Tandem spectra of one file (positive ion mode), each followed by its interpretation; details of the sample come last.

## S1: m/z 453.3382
79.055/25[C6H7+] 81.071/77[C6H9+] 83.050/42[C5H7O+] 91.055/23[C7H7+] 93.070/72[C7H9+]
95.050/31[C6H7O+] 95.086/78[C7H11+] 97.065/26[C6H9O+] 99.045/25[C5H7O2+] 101.060/28[C5H9O2+]
105.070/66[C8H9+] 107.086/100[C8H11+] 109.065/35[C7H9O+] 109.102/82[C8H13+] 119.086/81[C9H11+]
121.101/53[C9H13+] 123.081/32[C8H11O+] 123.117/27[C9H15+] 125.096/54[C8H13O+] 131.086/36[C10H11+]
133.101/68 135.080/36[C9H11O+] 135.117/41[C10H15+] 137.096/31[C9H13O+] 143.086/25[C11H11+]
145.101/58[C11H13+] 147.117/87[C11H15+] 149.096/78[C10H13O+] 157.101/40[C12H13+] 159.117/51[C12H15+]
161.096/25[C11H13O+] 163.112/33[C11H15O+] 171.117/31[C13H15+] 173.133/32[C13H17+] 199.148/27[C15H19+]
453.337/62[C30H45O3+ (precursor)]
Assignment: Composition C30H45O3+; not identified further. Retention time: 246 s.

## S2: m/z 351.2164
79.055/4[C6H7+] 81.070/11[C6H9+] 83.086/3 85.065/5 93.070/10[C7H9+]
95.050/6[C6H7O+] 95.086/12[C7H11+] 97.065/5[C6H9O+] 99.044/7 99.081/4
105.070/7[C8H9+] 107.086/12[C8H11+] 109.065/7[C7H9O+] 109.101/9[C8H13+] 111.081/4
119.086/7[C9H11+] 121.101/7[C9H13+] 123.080/6[C8H11O+] 125.096/6 131.086/5[C10H11+]
133.101/8 135.081/6[C9H11O+] 135.117/5[C10H15+] 137.096/5 145.101/5[C11H13+]
147.081/4[C10H11O+] 147.117/7[C11H15+] 149.096/7[C10H13O+] 151.114/4 157.101/4[C12H13+]
159.119/5 161.098/4 163.114/4 165.091/4 333.214/4
351.214/100[C20H31O5+ (precursor)]
Assignment: Level 3: C20H30O5 | [M+H]+ | CC1C2=CC(=O)OC2(O)CC2C1C(O)CC1C(C)(CO)CCCC21C or isomer. Retention time: 247 s.

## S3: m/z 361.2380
81.070/78[C6H9+] 83.050/32[C5H7O+] 85.065/41[C5H9O+] 93.070/79[C7H9+] 95.050/32[C6H7O+]
95.086/98[C7H11+] 97.065/34[C6H9O+] 99.044/54[C5H7O2+] 101.060/31[C5H9O2+] 105.070/60[C8H9+]
107.086/98[C8H11+] 109.065/49[C7H9O+] 109.101/100[C8H13+] 119.086/64[C9H11+] 121.101/62[C9H13+]
123.081/51[C8H11O+] 125.096/54[C8H13O+] 127.112/47[C8H15O+] 131.086/43[C10H11+] 133.101/81
135.080/41[C9H11O+] 135.117/51[C10H15+] 137.096/44[C9H13O+] 145.101/82[C11H13+] 147.117/62[C11H15+]
149.096/77[C10H13O+] 149.133/31[C11H17+] 155.107/32[C9H15O2+] 157.103/36 159.117/46[C12H15+]
163.112/35[C11H15O+] 167.070/77[C9H11O3+] 171.119/35 173.135/32 343.232/41
361.243/31
Assignment: Composition C22H33O4+; not identified further. Retention time: 249 s.

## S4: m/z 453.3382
81.070/80[C6H9+] 83.050/40[C5H7O+] 87.045/28[C4H7O2+] 89.060/43 93.070/70[C7H9+]
95.051/34 95.086/86[C7H11+] 97.065/32[C6H9O+] 99.082/37 105.070/65[C8H9+]
107.086/100[C8H11+] 109.066/39 109.101/88[C8H13+] 115.076/27[C6H11O2+] 119.086/70[C9H11+]
121.101/61[C9H13+] 123.081/38[C8H11O+] 125.096/54[C8H13O+] 131.087/40 133.103/66
135.081/33[C9H11O+] 135.117/44[C10H15+] 137.096/32[C9H13O+] 145.103/61 147.117/77[C11H15+]
149.096/55[C10H13O+] 157.102/37[C12H13+] 157.124/73 159.117/51[C12H15+] 161.096/28[C11H13O+]
163.112/27[C11H15O+] 171.117/29[C13H15+] 173.135/32 175.148/27[C13H19+] 199.148/28[C15H19+]
453.339/54[C30H45O3+ (precursor)]
Assignment: Composition C30H45O3+; not identified further. Retention time: 252 s.

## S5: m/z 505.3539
81.070/70[C6H9+] 83.050/35[C5H7O+] 85.065/27 89.060/43 91.055/28[C7H7+]
93.070/58[C7H9+] 95.050/53[C6H7O+] 95.086/62[C7H11+] 97.065/35[C6H9O+] 97.102/27
99.044/30[C5H7O2+] 105.070/73[C8H9+] 107.086/100[C8H11+] 109.065/50[C7H9O+] 109.102/67[C8H13+]
119.086/64[C9H11+] 121.101/50[C9H13+] 123.081/34[C8H11O+] 125.096/96 131.086/33[C10H11+]
133.086/34 133.101/69 135.080/41[C9H11O+] 135.117/30[C10H15+] 137.096/35
143.086/31[C11H11+] 145.101/53[C11H13+] 147.117/58[C11H15+] 149.096/51[C10H13O+] 153.091/27[C9H13O2+]
157.101/38[C12H13+] 159.117/45[C12H15+] 161.096/28[C11H13O+] 163.112/33 227.127/67
262.165/34
Assignment: Level 3: related to the [M+H]+ ion of Enoxolone, CC1(C(=O)O)CCC2(C)CCC3(C)C(=C2C1)CC(=O)C1C2(C)CCC(O)C(C)(C)C2CCC13C, with +H2O2 (+34.0055 Da). 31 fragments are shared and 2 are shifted. So [M+H]+ of C30H48O6. The scaffold is a hypothesis. Retention time: 256 s.

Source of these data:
Source given for the study: environmental samples
MS platform: Q Exactive
Study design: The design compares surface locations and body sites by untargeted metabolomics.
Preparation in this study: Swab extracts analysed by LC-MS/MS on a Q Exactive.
Material: car surface swab
Area: passenger
Study: MS Human habitat Group 3
MassIVE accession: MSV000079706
